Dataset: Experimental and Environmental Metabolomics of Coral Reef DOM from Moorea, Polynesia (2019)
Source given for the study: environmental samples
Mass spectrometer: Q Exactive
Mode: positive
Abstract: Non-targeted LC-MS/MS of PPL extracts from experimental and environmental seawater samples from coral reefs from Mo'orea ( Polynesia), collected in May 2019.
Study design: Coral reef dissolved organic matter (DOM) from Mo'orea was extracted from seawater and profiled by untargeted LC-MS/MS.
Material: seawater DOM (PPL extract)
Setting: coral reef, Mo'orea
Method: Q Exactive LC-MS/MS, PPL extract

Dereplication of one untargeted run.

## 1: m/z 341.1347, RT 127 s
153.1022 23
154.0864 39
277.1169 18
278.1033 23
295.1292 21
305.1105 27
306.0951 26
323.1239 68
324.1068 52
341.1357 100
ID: The ion is C15H21N2O7+. Confidence 1.00.
Assigned peaks: m/z 341.1357 C15H21N2O7+ (precursor) | m/z 323.1239 C15H19N2O6+ loss of H2O | m/z 295.1292 C14H19N2O5+ loss of CH2O2 | m/z 278.1033 C14H16NO5+ loss of CH5NO2 | m/z 154.0864 C8H12NO2+ | m/z 153.1022 C8H13N2O+

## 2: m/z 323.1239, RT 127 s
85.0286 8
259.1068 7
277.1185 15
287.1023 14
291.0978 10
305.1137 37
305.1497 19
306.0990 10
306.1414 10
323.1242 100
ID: The ion is C15H19N2O6+. Confidence 0.99.
Assigned peaks: m/z 323.1242 C15H19N2O6+ (precursor) | m/z 305.1137 C15H17N2O5+ loss of H2O | m/z 291.0978 C14H15N2O5+ loss of CH4O | m/z 287.1023 C15H15N2O4+ loss of 2 H2O | m/z 277.1185 C14H17N2O4+ loss of CH2O2 | m/z 85.0286 C4H5O2+

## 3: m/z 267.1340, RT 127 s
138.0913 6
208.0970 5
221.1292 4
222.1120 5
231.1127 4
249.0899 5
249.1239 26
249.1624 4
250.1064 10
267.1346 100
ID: The ion is C13H19N2O4+. Confidence 0.95.
Assigned peaks: m/z 267.1346 C13H19N2O4+ (precursor) | m/z 249.1239 C13H17N2O3+ loss of H2O | m/z 231.1127 C13H15N2O2+ loss of 2 H2O | m/z 222.1120 C12H16NO3+ loss of CH3NO | m/z 221.1292 C12H17N2O2+ loss of CH2O2 | m/z 208.0970 C11H14NO3+ loss of C2H5NO | m/z 138.0913 C8H12NO+

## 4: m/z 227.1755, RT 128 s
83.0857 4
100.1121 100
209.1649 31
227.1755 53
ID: The ion is C12H23N2O2+. Confidence 1.00.
Assigned peaks: m/z 227.1755 C12H23N2O2+ (precursor) | m/z 209.1649 C12H21N2O+ loss of H2O | m/z 100.1121 C6H14N+

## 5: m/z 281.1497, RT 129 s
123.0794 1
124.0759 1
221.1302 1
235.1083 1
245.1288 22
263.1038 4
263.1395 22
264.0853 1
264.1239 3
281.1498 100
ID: The ion is C14H21N2O4+. Confidence 0.99.
Chance of each structure for C14H20N2O4 [M+H]+: NCCCC(NC(Cc1ccccc1)C(=O)O)C(=O)O: 16% | 2,5-bis(propylamino)terephthalic acid, CCCNc1cc(C(=O)O)c(NCCC)cc1C(=O)O: 9% | not listed: 75%
Assigned peaks: m/z 281.1498 C14H21N2O4+ (precursor) | m/z 264.1239 C14H18NO4+ loss of NH3 | m/z 263.1395 C14H19N2O3+ loss of H2O | m/z 245.1288 C14H17N2O2+ loss of 2 H2O | m/z 235.1083 C12H15N2O3+ loss of C2H6O | m/z 124.0759 C7H10NO+

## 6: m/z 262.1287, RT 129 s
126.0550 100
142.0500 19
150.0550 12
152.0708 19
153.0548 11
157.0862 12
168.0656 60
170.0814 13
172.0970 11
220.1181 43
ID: The ion is C11H20NO6+. Confidence 1.00.
Assigned peaks: m/z 220.1181 C9H18NO5+ loss of C2H2O | m/z 172.0970 C8H14NO3+ loss of C3H6O3 | m/z 170.0814 C8H12NO3+ loss of C3H8O3 | m/z 168.0656 C8H10NO3+ loss of C3H10O3 | m/z 157.0862 C8H13O3+ | m/z 153.0548 C8H9O3+ | m/z 152.0708 C8H10NO2+ | m/z 150.0550 C8H8NO2+ | m/z 142.0500 C6H8NO3+ | m/z 126.0550 C6H8NO2+

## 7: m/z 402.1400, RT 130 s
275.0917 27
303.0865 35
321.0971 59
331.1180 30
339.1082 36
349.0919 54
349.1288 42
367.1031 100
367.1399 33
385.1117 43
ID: Likely formula C17H20O10 ([M+NH4]+, ion C17H24NO10+). Confidence 0.99.
Assigned peaks: m/z 367.1031 C17H19O9+ loss of H2O + NH3 | m/z 349.0919 C17H17O8+ loss of 2 H2O + NH3 | m/z 339.1082 C16H19O8+ loss of CH5NO2 | m/z 321.0971 C16H17O7+ loss of CH7NO3 | m/z 303.0865 C16H15O6+ loss of CH9NO4 | m/z 275.0917 C15H15O5+

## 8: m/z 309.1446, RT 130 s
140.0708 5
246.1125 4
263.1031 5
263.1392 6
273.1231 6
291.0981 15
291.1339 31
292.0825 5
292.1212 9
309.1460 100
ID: The ion is C15H21N2O5+. Confidence 0.99.
Assigned peaks: m/z 309.1460 C15H21N2O5+ (precursor) | m/z 291.1339 C15H19N2O4+ loss of H2O | m/z 273.1231 C15H17N2O3+ loss of 2 H2O | m/z 263.1392 C14H19N2O3+ loss of CH2O2 | m/z 263.1031 C13H15N2O4+ loss of C2H6O | m/z 246.1125 C14H16NO3+ loss of CH5NO2 | m/z 140.0708 C7H10NO2+

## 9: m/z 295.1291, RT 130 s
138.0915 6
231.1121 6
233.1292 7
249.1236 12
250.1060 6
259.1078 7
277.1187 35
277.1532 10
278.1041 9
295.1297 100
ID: The ion is C14H19N2O5+. Confidence 1.00.
Assigned peaks: m/z 295.1297 C14H19N2O5+ (precursor) | m/z 277.1187 C14H17N2O4+ loss of H2O | m/z 259.1078 C14H15N2O3+ loss of 2 H2O | m/z 249.1236 C13H17N2O3+ loss of CH2O2 | m/z 233.1292 C13H17N2O2+ loss of CH2O3 | m/z 231.1121 C13H15N2O2+ loss of CH2O2 + H2O | m/z 138.0915 C8H12NO+

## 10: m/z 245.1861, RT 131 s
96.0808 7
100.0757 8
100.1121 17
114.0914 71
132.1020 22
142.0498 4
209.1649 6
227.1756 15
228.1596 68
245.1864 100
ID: The ion is C12H25N2O3+. Confidence 1.00.
Assigned peaks: m/z 245.1864 C12H25N2O3+ (precursor) | m/z 228.1596 C12H22NO3+ loss of NH3 | m/z 227.1756 C12H23N2O2+ loss of H2O | m/z 209.1649 C12H21N2O+ loss of 2 H2O | m/z 132.1020 C6H14NO2+ | m/z 114.0914 C6H12NO+ | m/z 100.1121 C6H14N+ | m/z 100.0757 C5H10NO+ | m/z 96.0808 C6H10N+

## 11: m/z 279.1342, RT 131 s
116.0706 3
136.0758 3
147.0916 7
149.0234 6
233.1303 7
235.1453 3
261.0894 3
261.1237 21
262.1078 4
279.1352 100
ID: The ion is C14H19N2O4+. Confidence 0.94.
Assigned peaks: m/z 279.1352 C14H19N2O4+ (precursor) | m/z 262.1078 C14H16NO4+ loss of NH3 | m/z 261.1237 C14H17N2O3+ loss of H2O | m/z 149.0234 C8H5O3+ | m/z 147.0916 C9H11N2+ | m/z 136.0758 C8H10NO+ | m/z 116.0706 C5H10NO2+

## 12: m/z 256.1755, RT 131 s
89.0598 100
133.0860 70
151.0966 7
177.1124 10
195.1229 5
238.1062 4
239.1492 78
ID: [M+NH4]+ of C10H22O6: pentaethylene glycol, OCCOCCOCCOCCOCCO. Likely class: Organooxygen compounds. Confidence 0.91.
Chance of each structure for C10H22O6 [M+NH4]+: pentaethylene glycol, OCCOCCOCCOCCOCCO: 91% | not listed: 9%
Assigned peaks: m/z 239.1492 C10H23O6+ loss of NH3 | m/z 195.1229 C8H19O5+ (*OCCOCCOCCOCCO) | m/z 177.1124 C8H17O4+ (*CCOCCOCCOCCO) | m/z 151.0966 C6H15O4+ (*OCCOCCOCCO) | m/z 133.0860 C6H13O3+ (*CCOCCOCCO) | m/z 89.0598 C4H9O2+ (*CCOCCO)

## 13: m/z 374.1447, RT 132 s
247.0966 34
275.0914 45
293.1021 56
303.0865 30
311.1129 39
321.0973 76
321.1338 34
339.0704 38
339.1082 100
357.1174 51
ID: Likely formula C16H20O9 ([M+NH4]+, ion C16H24NO9+). Confidence 0.96.
Assigned peaks: m/z 357.1174 C16H21O9+ loss of NH3 | m/z 339.1082 C16H19O8+ loss of H2O + NH3 | m/z 321.0973 C16H17O7+ loss of 2 H2O + NH3 | m/z 311.1129 C15H19O7+ loss of CH5NO2 | m/z 303.0865 C16H15O6+ loss of H9NO3 | m/z 293.1021 C15H17O6+ loss of CH7NO3 | m/z 275.0914 C15H15O5+ loss of CH9NO4 | m/z 247.0966 C14H15O4+

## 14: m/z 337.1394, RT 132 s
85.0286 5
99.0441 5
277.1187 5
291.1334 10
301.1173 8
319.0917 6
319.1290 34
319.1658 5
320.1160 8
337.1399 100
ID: The ion is C16H21N2O6+. Confidence 0.98.
Assigned peaks: m/z 337.1399 C16H21N2O6+ (precursor) | m/z 319.1290 C16H19N2O5+ loss of H2O | m/z 291.1334 C15H19N2O4+ loss of CH2O2 | m/z 277.1187 C14H17N2O4+ loss of C2H4O2 | m/z 99.0441 C5H7O2+ | m/z 85.0286 C4H5O2+

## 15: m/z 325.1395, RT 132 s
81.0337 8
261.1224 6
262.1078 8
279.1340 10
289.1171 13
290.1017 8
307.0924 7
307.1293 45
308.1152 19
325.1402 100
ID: The ion is C15H21N2O6+. Confidence 0.99.
Assigned peaks: m/z 325.1402 C15H21N2O6+ (precursor) | m/z 307.1293 C15H19N2O5+ loss of H2O | m/z 290.1017 C15H16NO5+ loss of H2O + NH3 | m/z 279.1340 C14H19N2O4+ loss of CH2O2 | m/z 262.1078 C14H16NO4+ loss of CH5NO2 | m/z 81.0337 C5H5O+

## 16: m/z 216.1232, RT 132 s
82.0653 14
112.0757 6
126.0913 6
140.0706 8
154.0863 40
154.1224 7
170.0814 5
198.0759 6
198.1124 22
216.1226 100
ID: Likely formula C10H17NO4 ([M+H]+, ion C10H18NO4+). Confidence 0.86.
Assigned peaks: m/z 216.1226 C10H18NO4+ (precursor) | m/z 198.1124 C10H16NO3+ loss of H2O | m/z 170.0814 C8H12NO3+ loss of C2H6O | m/z 154.1224 C9H16NO+ loss of CH2O3 | m/z 154.0863 C8H12NO2+ loss of C2H6O2 | m/z 140.0706 C7H10NO2+ loss of C3H8O2 | m/z 126.0913 C7H12NO+ loss of C3H6O3 | m/z 112.0757 C6H10NO+ | m/z 82.0653 C5H8N+

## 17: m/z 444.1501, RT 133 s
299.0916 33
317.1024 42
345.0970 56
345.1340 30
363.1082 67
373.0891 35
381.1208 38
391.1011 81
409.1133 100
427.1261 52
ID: Likely formula C19H22O11 ([M+NH4]+, ion C19H26NO11+). Confidence 0.97.
Assigned peaks: m/z 409.1133 C19H21O10+ loss of H2O + NH3 | m/z 363.1082 C18H19O8+ loss of CH7NO3 | m/z 345.0970 C18H17O7+ loss of CH9NO4 | m/z 317.1024 C17H17O6+ | m/z 299.0916 C17H15O5+

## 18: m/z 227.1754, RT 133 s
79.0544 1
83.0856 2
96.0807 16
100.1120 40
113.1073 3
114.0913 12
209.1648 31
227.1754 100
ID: The ion is C12H23N2O2+. Confidence 0.99.
Assigned peaks: m/z 227.1754 C12H23N2O2+ (precursor) | m/z 209.1648 C12H21N2O+ loss of H2O | m/z 114.0913 C6H12NO+ | m/z 113.1073 C6H13N2+ | m/z 100.1120 C6H14N+ | m/z 96.0807 C6H10N+ | m/z 83.0856 C6H11+

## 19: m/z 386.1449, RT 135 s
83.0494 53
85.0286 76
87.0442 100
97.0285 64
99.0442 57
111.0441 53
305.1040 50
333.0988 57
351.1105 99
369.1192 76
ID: Likely formula C17H20O9 ([M+NH4]+, ion C17H24NO9+). Confidence 0.95.
Assigned peaks: m/z 369.1192 C17H21O9+ loss of NH3 | m/z 111.0441 C6H7O2+ | m/z 99.0442 C5H7O2+ | m/z 97.0285 C5H5O2+ | m/z 87.0442 C4H7O2+ | m/z 85.0286 C4H5O2+ | m/z 83.0494 C5H7O+

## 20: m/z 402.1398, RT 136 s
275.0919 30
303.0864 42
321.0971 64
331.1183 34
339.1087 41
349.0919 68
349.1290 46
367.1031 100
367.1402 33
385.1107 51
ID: Likely formula C17H20O10 ([M+NH4]+, ion C17H24NO10+). Confidence 0.94.
Assigned peaks: m/z 367.1031 C17H19O9+ loss of H2O + NH3 | m/z 349.0919 C17H17O8+ loss of 2 H2O + NH3 | m/z 339.1087 C16H19O8+ loss of CH5NO2 | m/z 321.0971 C16H17O7+ loss of CH7NO3 | m/z 303.0864 C16H15O6+ loss of CH9NO4 | m/z 275.0919 C15H15O5+

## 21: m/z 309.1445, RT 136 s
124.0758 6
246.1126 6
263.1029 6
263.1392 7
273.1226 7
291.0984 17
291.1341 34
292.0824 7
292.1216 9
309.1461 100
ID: The ion is C15H21N2O5+. Confidence 0.99.
Assigned peaks: m/z 309.1461 C15H21N2O5+ (precursor) | m/z 291.1341 C15H19N2O4+ loss of H2O | m/z 273.1226 C15H17N2O3+ loss of 2 H2O | m/z 263.1392 C14H19N2O3+ loss of CH2O2 | m/z 263.1029 C13H15N2O4+ loss of C2H6O | m/z 246.1126 C14H16NO3+ loss of CH5NO2 | m/z 124.0758 C7H10NO+

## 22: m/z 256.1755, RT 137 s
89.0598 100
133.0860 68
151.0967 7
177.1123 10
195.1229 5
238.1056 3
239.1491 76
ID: [M+NH4]+ of C10H22O6: pentaethylene glycol, OCCOCCOCCOCCOCCO. Likely class: Organooxygen compounds. Confidence 0.91.
Chance of each structure for C10H22O6 [M+NH4]+: pentaethylene glycol, OCCOCCOCCOCCOCCO: 91% | not listed: 9%
Assigned peaks: m/z 239.1491 C10H23O6+ loss of NH3 | m/z 195.1229 C8H19O5+ (*OCCOCCOCCOCCO) | m/z 177.1123 C8H17O4+ (*CCOCCOCCOCCO) | m/z 151.0967 C6H15O4+ (*OCCOCCOCCO) | m/z 133.0860 C6H13O3+ (*CCOCCOCCO) | m/z 89.0598 C4H9O2+ (*CCOCCO)

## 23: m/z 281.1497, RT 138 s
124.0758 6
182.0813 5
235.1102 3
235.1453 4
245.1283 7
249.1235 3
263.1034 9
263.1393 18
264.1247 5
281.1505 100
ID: The ion is C14H21N2O4+. Confidence 0.95.
Assigned peaks: m/z 281.1505 C14H21N2O4+ (precursor) | m/z 263.1393 C14H19N2O3+ loss of H2O | m/z 249.1235 C13H17N2O3+ loss of CH4O | m/z 245.1283 C14H17N2O2+ loss of 2 H2O | m/z 182.0813 C9H12NO3+ loss of C5H9NO | m/z 124.0758 C7H10NO+

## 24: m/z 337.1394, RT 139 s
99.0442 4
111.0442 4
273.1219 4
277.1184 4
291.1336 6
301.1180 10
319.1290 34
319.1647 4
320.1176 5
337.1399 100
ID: Likely formula C16H20N2O6 ([M+H]+, ion C16H21N2O6+). Confidence 0.77.
Assigned peaks: m/z 337.1399 C16H21N2O6+ (precursor) | m/z 319.1290 C16H19N2O5+ loss of H2O | m/z 301.1180 C16H17N2O4+ loss of 2 H2O | m/z 291.1336 C15H19N2O4+ loss of CH2O2 | m/z 277.1184 C14H17N2O4+ loss of C2H4O2 | m/z 111.0442 C6H7O2+ | m/z 99.0442 C5H7O2+

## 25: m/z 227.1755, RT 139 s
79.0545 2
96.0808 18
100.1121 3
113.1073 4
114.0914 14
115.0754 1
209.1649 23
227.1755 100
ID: The ion is C12H23N2O2+. Confidence 0.99.
Assigned peaks: m/z 227.1755 C12H23N2O2+ (precursor) | m/z 209.1649 C12H21N2O+ loss of H2O | m/z 115.0754 C6H11O2+ | m/z 114.0914 C6H12NO+ | m/z 113.1073 C6H13N2+ | m/z 100.1121 C6H14N+ | m/z 96.0808 C6H10N+ | m/z 79.0545 C6H7+

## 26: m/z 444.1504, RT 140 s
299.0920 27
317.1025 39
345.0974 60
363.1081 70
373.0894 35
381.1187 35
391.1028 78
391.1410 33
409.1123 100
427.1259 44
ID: Likely formula C19H22O11 ([M+NH4]+, ion C19H26NO11+). Confidence 0.98.
Assigned peaks: m/z 409.1123 C19H21O10+ loss of H2O + NH3 | m/z 391.1028 C19H19O9+ loss of 2 H2O + NH3 | m/z 381.1187 C18H21O9+ loss of CH5NO2 | m/z 363.1081 C18H19O8+ loss of CH7NO3 | m/z 345.0974 C18H17O7+ loss of CH9NO4 | m/z 317.1025 C17H17O6+ | m/z 299.0920 C17H15O5+

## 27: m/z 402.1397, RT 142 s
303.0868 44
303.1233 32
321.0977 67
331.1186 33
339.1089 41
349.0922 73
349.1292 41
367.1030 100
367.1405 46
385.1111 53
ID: Likely formula C17H20O10 ([M+NH4]+, ion C17H24NO10+). Confidence 0.97.
Assigned peaks: m/z 367.1030 C17H19O9+ loss of H2O + NH3 | m/z 349.0922 C17H17O8+ loss of 2 H2O + NH3 | m/z 339.1089 C16H19O8+ loss of CH5NO2 | m/z 321.0977 C16H17O7+ loss of CH7NO3 | m/z 303.0868 C16H15O6+ loss of CH9NO4

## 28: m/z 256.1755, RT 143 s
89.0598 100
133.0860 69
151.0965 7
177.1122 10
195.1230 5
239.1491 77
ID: [M+NH4]+ of C10H22O6: pentaethylene glycol, OCCOCCOCCOCCOCCO. Confidence 0.91.
Chance of each structure for C10H22O6 [M+NH4]+: pentaethylene glycol, OCCOCCOCCOCCOCCO: 91% | not listed: 9%
Assigned peaks: m/z 239.1491 C10H23O6+ loss of NH3 | m/z 195.1230 C8H19O5+ (*OCCOCCOCCOCCO) | m/z 177.1122 C8H17O4+ (*CCOCCOCCOCCO) | m/z 151.0965 C6H15O4+ (*OCCOCCOCCO) | m/z 133.0860 C6H13O3+ (*CCOCCOCCO) | m/z 89.0598 C4H9O2+ (*CCOCCO)

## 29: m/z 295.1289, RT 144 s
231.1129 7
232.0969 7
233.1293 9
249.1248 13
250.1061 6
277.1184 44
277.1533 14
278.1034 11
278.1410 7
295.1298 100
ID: The ion is C14H19N2O5+. Confidence 1.00.
Assigned peaks: m/z 295.1298 C14H19N2O5+ (precursor) | m/z 278.1034 C14H16NO5+ loss of NH3 | m/z 277.1184 C14H17N2O4+ loss of H2O | m/z 233.1293 C13H17N2O2+ loss of CH2O3 | m/z 232.0969 C13H14NO3+ loss of CH5NO2 | m/z 231.1129 C13H15N2O2+ loss of CH2O2 + H2O

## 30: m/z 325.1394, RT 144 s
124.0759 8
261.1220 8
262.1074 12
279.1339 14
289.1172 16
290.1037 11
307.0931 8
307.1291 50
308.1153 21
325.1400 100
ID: The ion is C15H21N2O6+. Confidence 0.99.
Assigned peaks: m/z 325.1400 C15H21N2O6+ (precursor) | m/z 307.1291 C15H19N2O5+ loss of H2O | m/z 279.1339 C14H19N2O4+ loss of CH2O2 | m/z 262.1074 C14H16NO4+ loss of CH5NO2 | m/z 124.0759 C7H10NO+

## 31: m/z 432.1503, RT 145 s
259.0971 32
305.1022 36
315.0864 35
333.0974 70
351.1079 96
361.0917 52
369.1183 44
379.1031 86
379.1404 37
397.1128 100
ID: Likely formula C18H22O11 ([M+NH4]+, ion C18H26NO11+). Confidence 0.90.
Assigned peaks: m/z 397.1128 C18H21O10+ loss of H2O + NH3 | m/z 379.1031 C18H19O9+ loss of 2 H2O + NH3 | m/z 369.1183 C17H21O9+ loss of CH5NO2 | m/z 361.0917 C18H17O8+ loss of H9NO3 | m/z 351.1079 C17H19O8+ loss of CH7NO3 | m/z 333.0974 C17H17O7+ loss of CH9NO4 | m/z 315.0864 C17H15O6+ | m/z 305.1022 C16H17O6+ | m/z 259.0971 C15H15O4+

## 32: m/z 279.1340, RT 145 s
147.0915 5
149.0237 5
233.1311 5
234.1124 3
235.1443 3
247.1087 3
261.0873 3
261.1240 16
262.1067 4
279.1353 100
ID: The ion is C14H19N2O4+. Confidence 0.94.
Assigned peaks: m/z 279.1353 C14H19N2O4+ (precursor) | m/z 262.1067 C14H16NO4+ loss of NH3 | m/z 261.1240 C14H17N2O3+ loss of H2O | m/z 247.1087 C13H15N2O3+ loss of CH4O | m/z 235.1443 C13H19N2O2+ loss of CO2 | m/z 234.1124 C13H16NO3+ loss of CH3NO | m/z 149.0237 C8H5O3+ | m/z 147.0915 C9H11N2+

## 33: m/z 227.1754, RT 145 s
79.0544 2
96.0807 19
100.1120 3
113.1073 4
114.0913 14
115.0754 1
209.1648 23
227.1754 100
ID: The ion is C12H23N2O2+. Confidence 0.99.
Assigned peaks: m/z 227.1754 C12H23N2O2+ (precursor) | m/z 209.1648 C12H21N2O+ loss of H2O | m/z 115.0754 C6H11O2+ | m/z 114.0913 C6H12NO+ | m/z 113.1073 C6H13N2+ | m/z 100.1120 C6H14N+ | m/z 96.0807 C6H10N+ | m/z 79.0544 C6H7+

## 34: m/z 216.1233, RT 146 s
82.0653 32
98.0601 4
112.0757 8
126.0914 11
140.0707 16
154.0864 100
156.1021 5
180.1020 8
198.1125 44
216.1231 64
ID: Likely formula C10H17NO4 ([M+H]+, ion C10H18NO4+). Confidence 0.90.
Assigned peaks: m/z 216.1231 C10H18NO4+ (precursor) | m/z 198.1125 C10H16NO3+ loss of H2O | m/z 180.1020 C10H14NO2+ loss of 2 H2O | m/z 156.1021 C8H14NO2+ loss of C2H4O2 | m/z 154.0864 C8H12NO2+ loss of C2H6O2 | m/z 140.0707 C7H10NO2+ loss of C3H8O2 | m/z 126.0914 C7H12NO+ loss of C3H6O3 | m/z 112.0757 C6H10NO+ | m/z 98.0601 C5H8NO+ | m/z 82.0653 C5H8N+

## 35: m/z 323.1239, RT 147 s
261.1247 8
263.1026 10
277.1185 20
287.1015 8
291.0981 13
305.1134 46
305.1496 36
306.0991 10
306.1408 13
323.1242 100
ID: The ion is C15H19N2O6+. Confidence 0.99.
Assigned peaks: m/z 323.1242 C15H19N2O6+ (precursor) | m/z 305.1134 C15H17N2O5+ loss of H2O | m/z 291.0981 C14H15N2O5+ loss of CH4O | m/z 277.1185 C14H17N2O4+ loss of CH2O2 | m/z 263.1026 C13H15N2O4+ loss of C2H4O2

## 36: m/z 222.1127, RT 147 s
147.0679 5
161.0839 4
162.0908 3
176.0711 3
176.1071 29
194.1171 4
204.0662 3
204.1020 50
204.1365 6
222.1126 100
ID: Likely formula C12H15NO3 ([M+H]+, ion C12H16NO3+). Confidence 0.70.
Assigned peaks: m/z 222.1126 C12H16NO3+ (precursor) | m/z 204.1020 C12H14NO2+ loss of H2O | m/z 194.1171 C11H16NO2+ loss of CO | m/z 176.1071 C11H14NO+ loss of CH2O2 | m/z 176.0711 C10H10NO2+ loss of C2H6O | m/z 162.0908 C10H12NO+ loss of C2H4O2

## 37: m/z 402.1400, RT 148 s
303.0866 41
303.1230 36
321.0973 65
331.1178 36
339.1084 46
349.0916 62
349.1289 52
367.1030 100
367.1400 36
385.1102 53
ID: Likely formula C17H20O10 ([M+NH4]+, ion C17H24NO10+). Confidence 0.96.
Assigned peaks: m/z 367.1030 C17H19O9+ loss of H2O + NH3 | m/z 349.0916 C17H17O8+ loss of 2 H2O + NH3 | m/z 339.1084 C16H19O8+ loss of CH5NO2 | m/z 321.0973 C16H17O7+ loss of CH7NO3 | m/z 303.0866 C16H15O6+ loss of CH9NO4

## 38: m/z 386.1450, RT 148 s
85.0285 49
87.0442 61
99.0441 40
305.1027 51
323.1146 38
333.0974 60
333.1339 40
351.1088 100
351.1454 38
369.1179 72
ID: The ion is C17H24NO9+. Confidence 1.00.
Assigned peaks: m/z 369.1179 C17H21O9+ loss of NH3 | m/z 351.1088 C17H19O8+ loss of H2O + NH3 | m/z 333.0974 C17H17O7+ loss of 2 H2O + NH3 | m/z 305.1027 C16H17O6+ loss of CH7NO3 | m/z 99.0441 C5H7O2+ | m/z 87.0442 C4H7O2+ | m/z 85.0285 C4H5O2+
